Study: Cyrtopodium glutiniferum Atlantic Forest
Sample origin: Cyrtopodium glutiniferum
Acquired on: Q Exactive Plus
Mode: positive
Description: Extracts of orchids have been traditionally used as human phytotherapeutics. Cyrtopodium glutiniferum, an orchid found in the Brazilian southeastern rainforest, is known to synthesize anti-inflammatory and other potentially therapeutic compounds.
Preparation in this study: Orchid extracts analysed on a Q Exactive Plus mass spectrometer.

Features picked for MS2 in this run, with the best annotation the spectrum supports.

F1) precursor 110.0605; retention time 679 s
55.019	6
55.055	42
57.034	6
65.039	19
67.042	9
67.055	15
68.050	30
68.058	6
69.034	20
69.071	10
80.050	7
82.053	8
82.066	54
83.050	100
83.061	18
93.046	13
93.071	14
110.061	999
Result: Ion formula C6H8NO+; adduct and structure open.
Fragment ions: 55.019 = C3H3O+ (loss of C3H5N) | 55.055 = C4H7+ (loss of C2HNO) | 57.034 = C3H5O+ (loss of C3H3N) | 65.039 = C5H5+ (loss of CH3NO) | 67.055 = C5H7+ (loss of HNCO) | 68.050 = C4H6N+ (loss of C2H2O) | 69.034 = C4H5O+ (loss of C2H3N) | 80.050 = C5H6N+ (loss of CH2O) | 82.066 = C5H8N+ (loss of CO) | 83.050 = C5H7O+ (loss of HCN) | 110.061 = precursor

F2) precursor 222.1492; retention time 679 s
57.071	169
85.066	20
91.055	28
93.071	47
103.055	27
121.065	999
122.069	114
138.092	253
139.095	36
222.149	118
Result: C5:0 Tyramine, C13H19NO2, [M+H]+, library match (level 2). SMILES CCCCC(=O)NCCc1ccc(O)cc1.
Fragment ions: 57.071 = C4H9+ from *CCCC | 85.066 = C5H9O+ from *C(=O)CCCC | 91.055 = C7H7+ benzyl/tropylium | 93.071 = C7H9+ | 103.055 = C8H7+ | 121.065 = C8H9O+ from *CCc1ccc(O)cc1 | 138.092 = C8H12NO+ from *NCCc1ccc(O)cc1 | 222.149 = precursor

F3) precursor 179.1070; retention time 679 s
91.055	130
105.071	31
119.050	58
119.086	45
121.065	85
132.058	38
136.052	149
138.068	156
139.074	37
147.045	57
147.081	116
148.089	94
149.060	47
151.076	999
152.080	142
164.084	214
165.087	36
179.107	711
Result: C11H15O2+; most likely C11H14O2 as [M+H]+. No structure assigned. Class: Benzene and substituted derivatives.
Fragment ions: 91.055 = C7H7+ (loss of C4H8O2) | 119.050 = C8H7O+ (loss of C3H8O) | 119.086 = C9H11+ (loss of C2H4O2) | 121.065 = C8H9O+ (loss of C3H6O) | 136.052 = C8H8O2+• | 138.068 = C8H10O2+• | 147.081 = C10H11O+ (loss of CH4O) | 149.060 = C9H9O2+ (loss of C2H6) | 151.076 = C9H11O2+ (loss of C2H4) | 164.084 = C10H12O2+• | 179.107 = precursor
Chance of each structure for C11H14O2 [M+H]+: Methyl isoeugenol, CC=Cc1ccc(OC)c(OC)c1, p=0.38 | none of these, p=0.62

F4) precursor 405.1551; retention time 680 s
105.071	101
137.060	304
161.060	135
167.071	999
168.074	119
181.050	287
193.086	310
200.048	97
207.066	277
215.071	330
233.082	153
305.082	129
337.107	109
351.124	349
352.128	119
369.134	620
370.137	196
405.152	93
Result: C21H25O8+; most likely C21H24O8 as [M+H]+. No structure assigned.
Fragment ions: 105.071 = C8H9+ | 137.060 = C8H9O2+ | 161.060 = C10H9O2+ | 167.071 = C9H11O3+ | 181.050 = C9H9O4+ | 193.086 = C11H13O3+ | 207.066 = C11H11O4+ | 215.071 = C13H11O3+ | 233.082 = C13H13O4+ | 305.082 = C19H13O4+ | 351.124 = C21H19O5+ (loss of 3 H2O) | 369.134 = C21H21O6+ (loss of 2 H2O) | 405.152 = precursor

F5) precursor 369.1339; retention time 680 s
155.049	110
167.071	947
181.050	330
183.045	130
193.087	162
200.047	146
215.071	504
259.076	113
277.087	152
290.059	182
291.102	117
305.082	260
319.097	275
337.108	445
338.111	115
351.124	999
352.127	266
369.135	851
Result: Ion formula C21H21O6+; adduct and structure open. May be an in-source fragment of F4.
Fragment ions: 155.049 = C11H7O+ | 167.071 = C9H11O3+ | 181.050 = C9H9O4+ | 183.045 = C12H7O2+ | 193.087 = C11H13O3+ | 200.047 = C12H8O3+• | 215.071 = C13H11O3+ | 259.076 = C18H11O2+ | 277.087 = C18H13O3+ (loss of C3H8O3) | 290.059 = C18H10O4+• | 305.082 = C19H13O4+ (loss of C2H8O2) | 319.097 = C20H15O4+ (loss of CH6O2) | 351.124 = C21H19O5+ (loss of H2O) | 369.135 = precursor

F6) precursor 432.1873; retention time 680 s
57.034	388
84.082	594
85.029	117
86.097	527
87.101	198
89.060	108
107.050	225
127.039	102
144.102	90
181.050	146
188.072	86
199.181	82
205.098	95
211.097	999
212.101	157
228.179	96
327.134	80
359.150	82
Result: Ion formula C19H30NO10+; adduct and structure open.
Fragment ions: 57.034 = C3H5O+ | 85.029 = C4H5O2+ | 89.060 = C4H9O2+ | 107.050 = C7H7O+ | 127.039 = C6H7O3+ | 181.050 = C9H9O4+ | 188.072 = C11H10NO2+ | 211.097 = C11H15O4+

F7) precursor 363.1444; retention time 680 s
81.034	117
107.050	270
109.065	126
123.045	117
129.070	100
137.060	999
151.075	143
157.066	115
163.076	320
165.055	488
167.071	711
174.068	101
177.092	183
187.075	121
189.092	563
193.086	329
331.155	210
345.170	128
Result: Ion formula C19H23O7+; adduct and structure open.
Fragment ions: 81.034 = C5H5O+ | 107.050 = C7H7O+ | 109.065 = C7H9O+ | 123.045 = C7H7O2+ | 129.070 = C10H9+ | 137.060 = C8H9O2+ | 151.075 = C9H11O2+ | 157.066 = C11H9O+ | 163.076 = C10H11O2+ | 165.055 = C9H9O3+ | 167.071 = C9H11O3+ | 174.068 = C11H10O2+• | 177.092 = C11H13O2+ | 187.075 = C12H11O2+ | 189.092 = C12H13O2+ | 193.086 = C11H13O3+

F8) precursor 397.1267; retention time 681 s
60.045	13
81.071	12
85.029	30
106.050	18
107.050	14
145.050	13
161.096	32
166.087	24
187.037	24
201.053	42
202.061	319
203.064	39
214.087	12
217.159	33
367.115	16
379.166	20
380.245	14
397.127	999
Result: C20H22NaO7+; most likely C20H22O7 as [M+Na]+. No structure assigned.
Fragment ions: 85.029 = C4H5O2+ | 107.050 = C7H7O+ | 145.050 = C6H9O4+ | 161.096 = C11H13O+ | 187.037 = C9H8NaO3+ | 201.053 = C10H10NaO3+ | 202.061 = C10H11NaO3+• | 397.127 = precursor
Chance of each structure for C20H22O7 [M+Na]+: COc1cc(C(=O)C(CO)Oc2ccc(C=CCO)cc2OC)ccc1O (in silico), p=0.18 | COc1cc(C2Oc3cc(C=CCO)cc(OC)c3OC2CO)ccc1O, p=0.04 | none of these, p=0.78

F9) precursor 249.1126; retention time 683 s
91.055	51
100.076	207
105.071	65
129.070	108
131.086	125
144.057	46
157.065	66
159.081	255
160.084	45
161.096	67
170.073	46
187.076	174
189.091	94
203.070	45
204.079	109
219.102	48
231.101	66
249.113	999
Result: Ion formula C14H17O4+; adduct and structure open.
Fragment ions: 91.055 = C7H7+ | 105.071 = C8H9+ | 129.070 = C10H9+ | 131.086 = C10H11+ | 144.057 = C10H8O+• | 157.065 = C11H9O+ (loss of C3H8O3) | 159.081 = C11H11O+ (loss of C3H6O3) | 161.096 = C11H13O+ (loss of C3H4O3) | 170.073 = C12H10O+• | 187.076 = C12H11O2+ (loss of C2H6O2) | 189.091 = C12H13O2+ (loss of C2H4O2) | 203.070 = C12H11O3+ (loss of C2H6O) | 204.079 = C12H12O3+• | 219.102 = C13H15O3+ (loss of CH2O) | 249.113 = precursor

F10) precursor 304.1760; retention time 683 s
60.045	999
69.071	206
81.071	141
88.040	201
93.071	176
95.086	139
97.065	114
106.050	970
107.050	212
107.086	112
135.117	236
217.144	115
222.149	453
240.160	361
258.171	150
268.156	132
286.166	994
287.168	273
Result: C14H26NO6+; most likely C14H25NO6 as [M+H]+. No structure assigned.
Fragment ions: 60.045 = C2H6NO+ | 69.071 = C5H9+ | 81.071 = C6H9+ | 88.040 = C3H6NO2+ | 93.071 = C7H9+ | 95.086 = C7H11+ | 97.065 = C6H9O+ | 106.050 = C3H8NO3+ | 107.050 = C7H7O+ | 107.086 = C8H11+ | 135.117 = C10H15+ | 217.144 = C11H21O4+ (loss of C3H5NO2) | 222.149 = C13H20NO2+ (loss of CH6O4) | 240.160 = C13H22NO3+ (loss of CH2O2 + H2O) | 258.171 = C13H24NO4+ (loss of CH2O2) | 268.156 = C14H22NO4+ (loss of 2 H2O) | 286.166 = C14H24NO5+ (loss of H2O)
Chance of each structure for C14H25NO6 [M+H]+: O=C(O)CCCCCCCCCC(=O)NC(CO)C(=O)O (in silico), p=0.21 | none of these, p=0.79

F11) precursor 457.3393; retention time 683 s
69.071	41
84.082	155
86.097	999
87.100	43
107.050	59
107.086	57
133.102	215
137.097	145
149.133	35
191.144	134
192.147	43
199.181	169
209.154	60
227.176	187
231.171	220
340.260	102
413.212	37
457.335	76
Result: C23H45N4O5+; most likely C23H44N4O5 as [M+H]+. No structure assigned.
Fragment ions: 69.071 = C5H9+ | 84.082 = C5H10N+ | 86.097 = C5H12N+ | 107.050 = C7H7O+ | 107.086 = C8H11+ | 133.102 = C10H13+ | 137.097 = C9H13O+ | 191.144 = C13H19O+ | 199.181 = C11H23N2O+ | 209.154 = C13H21O2+ | 227.176 = C12H23N2O2+ | 231.171 = C11H23N2O3+

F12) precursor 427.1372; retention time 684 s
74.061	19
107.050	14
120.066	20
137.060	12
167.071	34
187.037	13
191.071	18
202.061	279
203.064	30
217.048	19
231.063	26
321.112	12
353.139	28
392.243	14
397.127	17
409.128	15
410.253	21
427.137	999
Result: C21H24NaO8+; most likely C21H24O8 as [M+Na]+. No structure assigned.
Fragment ions: 107.050 = C7H7O+ | 137.060 = C8H9O2+ | 167.071 = C9H11O3+ | 187.037 = C9H8NaO3+ | 191.071 = C11H11O3+ | 202.061 = C10H11NaO3+• | 217.048 = C10H10NaO4+ | 231.063 = C11H12NaO4+ | 321.112 = C18H18NaO4+ | 353.139 = C21H21O5+ (loss of H3NaO3) | 397.127 = C20H22NaO7+ (loss of CH2O) | 409.128 = C21H22NaO7+ (loss of H2O) | 427.137 = precursor
Chance of each structure for C21H24O8 [M+Na]+: COc1cc(C=CCO)ccc1OC(CO)C(=O)c1cc(OC)c(O)c(OC)c1 (in silico), p=0.16 | Nitidanin, COc1cc(C2Oc3cc(C=CCO)cc(OC)c3OC2CO)cc(OC)c1O, p=0.03 | none of these, p=0.81

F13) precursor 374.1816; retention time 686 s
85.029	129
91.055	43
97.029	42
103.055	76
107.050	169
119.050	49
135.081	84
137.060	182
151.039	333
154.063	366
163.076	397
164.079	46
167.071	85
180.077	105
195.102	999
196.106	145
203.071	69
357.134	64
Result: C17H28NO8+; most likely C17H24O8 as [M+NH4]+. No structure assigned.
Fragment ions: 85.029 = C4H5O2+ | 91.055 = C7H7+ | 97.029 = C5H5O2+ | 103.055 = C8H7+ | 107.050 = C7H7O+ | 119.050 = C8H7O+ | 135.081 = C9H11O+ | 137.060 = C8H9O2+ | 151.039 = C8H7O3+ | 154.063 = C8H10O3+• | 163.076 = C10H11O2+ | 167.071 = C9H11O3+ | 195.102 = C11H15O3+ | 203.071 = C12H11O3+

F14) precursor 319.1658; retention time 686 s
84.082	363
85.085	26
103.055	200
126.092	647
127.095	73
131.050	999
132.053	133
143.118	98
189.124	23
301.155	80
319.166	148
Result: C17H23N2O4+; most likely C17H22N2O4 as [M+H]+. No structure assigned.
Fragment ions: 84.082 = C5H10N+ | 103.055 = C8H7+ | 126.092 = C7H12NO+ | 131.050 = C9H7O+ | 143.118 = C7H15N2O+ | 319.166 = precursor
Chance of each structure for C17H22N2O4 [M+H]+: CC(=O)NCCCCC(NC(=O)C=Cc1ccccc1)C(=O)O (in silico), p=0.11 | CC(=O)NC(CCCCNC(=O)C=Cc1ccccc1)C(=O)O (in silico), p=0.08 | none of these, p=0.81

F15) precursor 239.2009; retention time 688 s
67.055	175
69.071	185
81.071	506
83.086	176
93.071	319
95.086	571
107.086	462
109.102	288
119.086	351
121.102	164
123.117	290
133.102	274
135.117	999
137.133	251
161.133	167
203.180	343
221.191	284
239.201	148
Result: Ion formula C15H27O2+; adduct and structure open.
Fragment ions: 67.055 = C5H7+ | 69.071 = C5H9+ | 81.071 = C6H9+ | 83.086 = C6H11+ | 93.071 = C7H9+ | 95.086 = C7H11+ | 107.086 = C8H11+ | 109.102 = C8H13+ | 119.086 = C9H11+ | 121.102 = C9H13+ | 123.117 = C9H15+ | 135.117 = C10H15+ | 137.133 = C10H17+ | 161.133 = C12H17+ (loss of C3H10O2) | 203.180 = C15H23+ (loss of 2 H2O) | 221.191 = C15H25O+ (loss of H2O) | 239.201 = precursor

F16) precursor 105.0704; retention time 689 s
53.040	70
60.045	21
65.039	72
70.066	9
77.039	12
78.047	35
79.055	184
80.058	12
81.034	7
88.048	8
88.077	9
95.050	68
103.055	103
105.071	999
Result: Ion formula C8H9+; adduct and structure open.
Fragment ions: 53.040 = C4H5+ (loss of C4H4) | 65.039 = C5H5+ (loss of C3H4) | 77.039 = C6H5+ (loss of C2H4) | 78.047 = C6H6+• | 79.055 = C6H7+ (loss of C2H2) | 105.071 = precursor

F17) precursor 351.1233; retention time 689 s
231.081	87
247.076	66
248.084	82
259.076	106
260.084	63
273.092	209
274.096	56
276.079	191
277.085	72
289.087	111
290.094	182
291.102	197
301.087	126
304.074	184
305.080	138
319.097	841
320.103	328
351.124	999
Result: Ion formula C21H19O5+; adduct and structure open.
Fragment ions: 231.081 = C17H11O+ | 247.076 = C17H11O2+ | 259.076 = C18H11O2+ (loss of C3H8O3) | 273.092 = C19H13O2+ (loss of C2H6O3) | 276.079 = C18H12O3+• | 289.087 = C19H13O3+ (loss of C2H6O2) | 301.087 = C20H13O3+ (loss of CH6O2) | 304.074 = C19H12O4+• | 319.097 = C20H15O4+ (loss of CH4O) | 351.124 = precursor

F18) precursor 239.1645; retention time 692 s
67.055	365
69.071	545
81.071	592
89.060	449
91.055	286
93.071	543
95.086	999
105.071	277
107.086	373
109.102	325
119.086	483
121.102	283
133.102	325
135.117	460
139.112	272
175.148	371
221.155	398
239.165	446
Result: Ion formula C14H23O3+; adduct and structure open.
Fragment ions: 67.055 = C5H7+ | 69.071 = C5H9+ | 81.071 = C6H9+ | 91.055 = C7H7+ | 93.071 = C7H9+ | 95.086 = C7H11+ | 105.071 = C8H9+ | 107.086 = C8H11+ | 109.102 = C8H13+ | 119.086 = C9H11+ | 121.102 = C9H13+ | 133.102 = C10H13+ | 135.117 = C10H15+ | 139.112 = C9H15O+ | 175.148 = C13H19+ (loss of CH2O2 + H2O) | 221.155 = C14H21O2+ (loss of H2O) | 239.165 = precursor

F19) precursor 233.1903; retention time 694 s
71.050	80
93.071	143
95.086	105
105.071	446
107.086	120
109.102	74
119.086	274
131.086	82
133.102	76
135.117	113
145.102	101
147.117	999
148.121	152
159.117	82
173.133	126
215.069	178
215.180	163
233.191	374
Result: Ion formula C16H25O+; adduct and structure open.
Fragment ions: 71.050 = C4H7O+ | 93.071 = C7H9+ | 95.086 = C7H11+ | 105.071 = C8H9+ | 107.086 = C8H11+ | 109.102 = C8H13+ | 119.086 = C9H11+ | 131.086 = C10H11+ | 133.102 = C10H13+ | 135.117 = C10H15+ (loss of C6H10O) | 145.102 = C11H13+ (loss of C5H12O) | 147.117 = C11H15+ (loss of C5H10O) | 159.117 = C12H15+ (loss of C4H10O) | 173.133 = C13H17+ (loss of C3H8O) | 215.180 = C16H23+ (loss of H2O) | 233.191 = precursor

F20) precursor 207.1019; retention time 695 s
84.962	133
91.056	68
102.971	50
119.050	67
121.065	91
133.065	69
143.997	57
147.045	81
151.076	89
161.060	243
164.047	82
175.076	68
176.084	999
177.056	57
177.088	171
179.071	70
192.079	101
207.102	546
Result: Ion formula C12H15O3+; adduct and structure open.
Fragment ions: 119.050 = C8H7O+ (loss of C4H8O2) | 121.065 = C8H9O+ (loss of C4H6O2) | 133.065 = C9H9O+ (loss of C3H6O2) | 147.045 = C9H7O2+ (loss of C3H8O) | 151.076 = C9H11O2+ (loss of C3H4O) | 161.060 = C10H9O2+ (loss of C2H6O) | 175.076 = C11H11O2+ (loss of CH4O) | 176.084 = C11H12O2+• | 177.056 = C10H9O3+ (loss of C2H6) | 179.071 = C10H11O3+ (loss of C2H4) | 192.079 = C11H12O3+• | 207.102 = precursor

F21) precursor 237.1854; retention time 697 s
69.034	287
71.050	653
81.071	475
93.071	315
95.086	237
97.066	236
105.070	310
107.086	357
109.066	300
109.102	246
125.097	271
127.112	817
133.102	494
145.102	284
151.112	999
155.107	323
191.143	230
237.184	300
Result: Ion formula C15H25O2+; adduct and structure open.
Fragment ions: 69.034 = C4H5O+ | 71.050 = C4H7O+ | 81.071 = C6H9+ | 93.071 = C7H9+ | 95.086 = C7H11+ | 97.066 = C6H9O+ | 105.070 = C8H9+ | 107.086 = C8H11+ | 109.066 = C7H9O+ | 109.102 = C8H13+ | 125.097 = C8H13O+ | 127.112 = C8H15O+ | 133.102 = C10H13+ | 151.112 = C10H15O+ (loss of C5H10O) | 155.107 = C9H15O2+ (loss of C6H10) | 191.143 = C13H19O+ (loss of C2H6O) | 237.184 = precursor

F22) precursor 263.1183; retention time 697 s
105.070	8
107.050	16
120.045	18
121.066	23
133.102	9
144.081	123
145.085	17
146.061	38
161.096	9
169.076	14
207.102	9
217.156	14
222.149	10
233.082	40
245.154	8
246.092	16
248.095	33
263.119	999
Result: C17H15N2O+; most likely C17H14N2O as [M+H]+. No structure assigned.
Fragment ions: 105.070 = C8H9+ | 107.050 = C7H7O+ | 120.045 = C7H6NO+ | 121.066 = C8H9O+ | 144.081 = C10H10N+ | 146.061 = C9H8NO+ | 248.095 = C16H12N2O+• | 263.119 = precursor
Chance of each structure for C17H14N2O [M+H]+: 2-(4,9-dihydro-3H-pyrido[3,4-b]indol-1-yl)phenol, Oc1ccccc1C1=NCCc2c1[nH]c1ccccc21, p=0.18 | Oc1ccc(C2=NCCc3c2[nH]c2ccccc32)cc1 (in silico), p=0.09 | none of these, p=0.73

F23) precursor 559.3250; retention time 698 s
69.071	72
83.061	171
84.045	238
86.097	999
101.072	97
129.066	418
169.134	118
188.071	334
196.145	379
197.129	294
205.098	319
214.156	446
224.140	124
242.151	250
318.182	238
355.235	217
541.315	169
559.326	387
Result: C28H43N6O6+; most likely C28H42N6O6 as [M+H]+. No structure assigned.
Fragment ions: 69.071 = C5H9+ | 83.061 = C4H7N2+ | 84.045 = C4H6NO+ | 86.097 = C5H12N+ | 101.072 = C4H9N2O+ | 129.066 = C5H9N2O2+ | 169.134 = C9H17N2O+ | 188.071 = C11H10NO2+ | 196.145 = C10H18N3O+ | 197.129 = C10H17N2O2+ | 205.098 = C11H13N2O2+ | 214.156 = C10H20N3O2+ | 224.140 = C11H18N3O2+ | 242.151 = C11H20N3O3+ | 318.182 = C17H24N3O3+ | 355.235 = C17H31N4O4+ | 541.315 = C28H41N6O5+ (loss of H2O) | 559.326 = precursor

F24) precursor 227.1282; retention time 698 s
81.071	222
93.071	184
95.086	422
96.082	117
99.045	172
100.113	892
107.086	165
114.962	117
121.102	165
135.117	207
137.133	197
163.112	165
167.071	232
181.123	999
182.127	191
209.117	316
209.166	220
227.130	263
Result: Ion formula C12H19O4+; adduct and structure open.
Fragment ions: 81.071 = C6H9+ | 93.071 = C7H9+ | 95.086 = C7H11+ | 99.045 = C5H7O2+ | 107.086 = C8H11+ | 121.102 = C9H13+ | 135.117 = C10H15+ (loss of C2H4O4) | 137.133 = C10H17+ (loss of C2H2O4) | 163.112 = C11H15O+ (loss of CH2O2 + H2O) | 167.071 = C9H11O3+ (loss of C3H8O) | 181.123 = C11H17O2+ (loss of CH2O2) | 227.130 = precursor

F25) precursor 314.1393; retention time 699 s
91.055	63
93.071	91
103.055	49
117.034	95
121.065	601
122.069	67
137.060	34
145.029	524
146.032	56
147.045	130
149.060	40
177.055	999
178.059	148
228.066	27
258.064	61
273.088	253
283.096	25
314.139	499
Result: Level 2: feruloyltyramine | C18H19NO4 | [M+H]+ | COc1cc(C=CC(=O)NCCc2ccc(O)cc2)ccc1O.
Fragment ions: 91.055 = C7H7+ benzyl/tropylium | 93.071 = C7H9+ | 103.055 = C8H7+ | 117.034 = C8H5O+ | 121.065 = C8H9O+ from *CCc1ccc(O)cc1 | 145.029 = C9H5O2+ | 149.060 = C9H9O2+ from *C=Cc1ccc(O)c(OC)c1 | 177.055 = C10H9O3+ feruloyl acylium | 314.139 = precursor

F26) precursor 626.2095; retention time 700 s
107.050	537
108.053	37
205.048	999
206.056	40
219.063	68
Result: Unknown.

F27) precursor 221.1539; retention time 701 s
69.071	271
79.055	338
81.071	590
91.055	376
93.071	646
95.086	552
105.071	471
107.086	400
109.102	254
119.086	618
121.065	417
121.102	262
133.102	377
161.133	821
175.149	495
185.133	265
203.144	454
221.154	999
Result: Ion formula C14H21O2+; adduct and structure open.
Fragment ions: 69.071 = C5H9+ | 79.055 = C6H7+ | 81.071 = C6H9+ | 91.055 = C7H7+ | 93.071 = C7H9+ | 95.086 = C7H11+ | 105.071 = C8H9+ | 107.086 = C8H11+ | 109.102 = C8H13+ | 119.086 = C9H11+ | 121.065 = C8H9O+ | 121.102 = C9H13+ | 133.102 = C10H13+ (loss of C4H8O2) | 161.133 = C12H17+ (loss of C2H4O2) | 175.149 = C13H19+ (loss of CH2O2) | 185.133 = C14H17+ (loss of 2 H2O) | 203.144 = C14H19O+ (loss of H2O) | 221.154 = precursor

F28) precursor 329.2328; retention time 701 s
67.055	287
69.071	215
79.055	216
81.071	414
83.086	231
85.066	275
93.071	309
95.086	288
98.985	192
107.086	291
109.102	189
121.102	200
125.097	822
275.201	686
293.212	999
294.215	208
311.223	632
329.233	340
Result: Ion formula C18H33O5+; adduct and structure open.
Fragment ions: 67.055 = C5H7+ | 69.071 = C5H9+ | 79.055 = C6H7+ | 81.071 = C6H9+ | 83.086 = C6H11+ | 85.066 = C5H9O+ | 93.071 = C7H9+ | 95.086 = C7H11+ | 107.086 = C8H11+ | 109.102 = C8H13+ | 121.102 = C9H13+ | 125.097 = C8H13O+ | 275.201 = C18H27O2+ (loss of 3 H2O) | 293.212 = C18H29O3+ (loss of 2 H2O) | 311.223 = C18H31O4+ (loss of H2O) | 329.233 = precursor

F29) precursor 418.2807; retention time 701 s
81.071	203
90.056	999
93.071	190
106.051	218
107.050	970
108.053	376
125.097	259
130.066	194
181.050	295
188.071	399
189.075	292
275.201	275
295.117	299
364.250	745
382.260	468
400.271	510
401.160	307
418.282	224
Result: Tentative composition C21H40NO7+.
Fragment ions: 81.071 = C6H9+ | 90.056 = C3H8NO2+ | 93.071 = C7H9+ | 106.051 = C3H8NO3+ | 107.050 = C7H7O+ | 125.097 = C8H13O+ | 130.066 = C9H8N+ | 181.050 = C9H9O4+ | 188.071 = C11H10NO2+ | 275.201 = C18H27O2+ | 364.250 = C21H34NO4+ (loss of 3 H2O) | 382.260 = C21H36NO5+ (loss of 2 H2O) | 400.271 = C21H38NO6+ (loss of H2O) | 418.282 = precursor
